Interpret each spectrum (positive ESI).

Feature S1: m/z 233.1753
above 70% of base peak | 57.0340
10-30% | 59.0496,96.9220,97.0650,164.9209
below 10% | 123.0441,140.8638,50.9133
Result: Composition C12H25O4+; not identified further. Eluted at 206 s.
Peaks: 57.0340 C3H5O+ | 59.0496 C3H7O+ | 97.0650 C6H9O+

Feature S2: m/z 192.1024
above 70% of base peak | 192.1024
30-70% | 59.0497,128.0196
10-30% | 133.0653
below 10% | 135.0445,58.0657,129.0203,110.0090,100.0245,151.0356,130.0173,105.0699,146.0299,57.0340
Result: Composition C11H14NO2+; not identified further. Another ion of the same compound would help confirm this. Eluted at 132 s.
Peaks: 57.0340 C3H5O+ | 58.0657 C3H8N+ | 59.0497 C3H7O+ | 105.0699 C8H9+ (loss of C3H5NO2) | 133.0653 C9H9O+ (loss of C2H5NO) | 135.0445 C8H7O2+ (loss of C3H7N) | 192.1024 C11H14NO2+ precursor

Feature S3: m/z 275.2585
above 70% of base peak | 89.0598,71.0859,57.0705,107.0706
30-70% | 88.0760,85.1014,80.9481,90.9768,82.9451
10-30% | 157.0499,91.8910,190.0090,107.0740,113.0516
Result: Ion C16H35O3+, likely [M+H]+ of C16H34O3; structure open. Eluted at 367 s.
Chance of each structure for C16H34O3 [M+H]+: 0.44 2-(2-dodecoxyethoxy)ethanol, CCCCCCCCCCCCOCCOCCO | 0.10 6-(6-hydroxy-5,5-dimethylhexoxy)-2,2-dimethylhexan-1-ol, CC(C)(CO)CCCCOCCCCC(C)(C)CO | 0.46 something else
Peaks: 57.0705 C4H9+ | 71.0859 C5H11+ | 85.1014 C6H13+ | 107.0706 C4H11O3+

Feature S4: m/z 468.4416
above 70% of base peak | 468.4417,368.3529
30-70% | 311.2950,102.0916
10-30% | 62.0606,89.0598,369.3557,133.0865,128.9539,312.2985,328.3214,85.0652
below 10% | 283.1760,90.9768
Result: Ion C29H58NO3+, likely [M+H]+ of C29H57NO3; structure open. Eluted at 375 s.
Chance of each structure for C29H57NO3 [M+H]+: 0.49 CCCCCCCCCCCCCCCCCC(=O)OCCN1C(C)(C)CC(O)CC1(C)C | 0.51 something else
Peaks: 62.0606 C2H8NO+ | 85.0652 C5H9O+ | 102.0916 C5H12NO+ | 311.2950 C20H39O2+ | 328.3214 C20H42NO2+ | 368.3529 C23H46NO2+ | 468.4417 C29H58NO3+ precursor

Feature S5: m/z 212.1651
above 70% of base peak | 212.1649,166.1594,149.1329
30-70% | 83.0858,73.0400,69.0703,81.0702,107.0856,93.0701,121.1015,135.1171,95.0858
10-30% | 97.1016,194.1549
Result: Composition C12H22NO2+; not identified further. Eluted at 213 s.
Peaks: 69.0703 C5H9+ | 81.0702 C6H9+ | 83.0858 C6H11+ | 93.0701 C7H9+ | 95.0858 C7H11+ | 97.1016 C7H13+ | 107.0856 C8H11+ | 121.1015 C9H13+ (loss of C3H9NO2) | 135.1171 C10H15+ (loss of C2H7NO2) | 149.1329 C11H17+ (loss of CH5NO2) | 166.1594 C11H20N+ (loss of CH2O2) | 194.1549 C12H20NO+ (loss of H2O) | 212.1649 C12H22NO2+ precursor

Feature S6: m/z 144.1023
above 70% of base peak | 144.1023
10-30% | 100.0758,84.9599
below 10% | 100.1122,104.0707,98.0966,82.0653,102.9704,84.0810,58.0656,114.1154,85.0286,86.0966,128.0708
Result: Composition C7H14NO2+; not identified further. Eluted at 17 s.
Peaks: 58.0656 C3H8N+ (loss of C4H6O2) | 82.0653 C5H8N+ (loss of C2H6O2) | 84.0810 C5H10N+ (loss of C2H4O2) | 85.0286 C4H5O2+ (loss of C3H9N) | 86.0966 C5H12N+ (loss of C2H2O2) | 98.0966 C6H12N+ (loss of CH2O2) | 100.0758 C5H10NO+ (loss of C2H4O) | 100.1122 C6H14N+ (loss of CO2) | 104.0707 C4H10NO2+ (loss of C3H4) | 144.1023 C7H14NO2+ precursor

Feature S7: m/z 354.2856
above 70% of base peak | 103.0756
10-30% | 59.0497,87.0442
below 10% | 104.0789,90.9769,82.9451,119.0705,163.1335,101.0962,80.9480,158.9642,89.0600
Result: Ion C17H40NO6+, likely [M+NH4]+ of C17H36O6; structure open. Likely class: Organooxygen compounds. Eluted at 297 s.
Chance of each structure for C17H36O6 [M+NH4]+: 0.42 CCCCOCCOCCOCOCCOCCOCCCC | 0.58 something else
Peaks: 59.0497 C3H7O+ | 87.0442 C4H7O2+ | 103.0756 C5H11O2+

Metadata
Organism or sample type: Homo sapiens
MS platform: Q Exactive
Sample metadata: material: serum
Title: U19 T1000 Serum Untargeted Metabolomics
Repository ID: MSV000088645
